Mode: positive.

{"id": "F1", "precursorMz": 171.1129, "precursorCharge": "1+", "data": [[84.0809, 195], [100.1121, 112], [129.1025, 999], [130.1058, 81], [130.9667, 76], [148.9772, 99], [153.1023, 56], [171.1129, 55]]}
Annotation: The ion is C8H15N2O2+. (p = 1.00). It comes off at 39 s.

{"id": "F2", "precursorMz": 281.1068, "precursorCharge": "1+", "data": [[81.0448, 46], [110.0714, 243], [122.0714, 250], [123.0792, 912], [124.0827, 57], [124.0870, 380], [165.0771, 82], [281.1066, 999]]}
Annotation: C12H17N4O2S+; most likely C12H16N4O2S as [M+H]+. No structure assigned. (p = 0.76). It comes off at 34 s.
Chance of each structure: Cc1ncc(Cn2c(C)c(CCO)sc2=O)c(N)n1 as [M+H]+ (53%) | Cc1ncc(C[n+]2csc(CCOO)c2C)c(N)n1 as [M]+ (6%) | CC1=C(CCO)S(=O)C=[N+]1Cc1cnc(C)nc1N as [M]+ (4%) | Cc1ncc(C[n+]2csc(C(O)CO)c2C)c(N)n1 as [M]+ (3%) | other (34%)

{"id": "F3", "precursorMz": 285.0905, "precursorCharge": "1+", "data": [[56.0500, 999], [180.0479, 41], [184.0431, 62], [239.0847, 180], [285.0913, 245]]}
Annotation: C12H17N2O4S+; most likely C12H16N2O4S as [M+H]+. No structure assigned. Likely class: Carboxylic acids and derivatives. (p = 0.99). It comes off at 38 s.
Chance of each structure for C12H16N2O4S [M+H]+: CC(=O)Nc1ccc(O)c(SCCC(N)C(=O)O)c1 (in silico) (22%) | other (78%)

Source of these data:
Species: Homo sapiens
Acquired on: Q Exactive
Run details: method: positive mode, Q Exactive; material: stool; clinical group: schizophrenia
Title: Schizophrenia and aging study
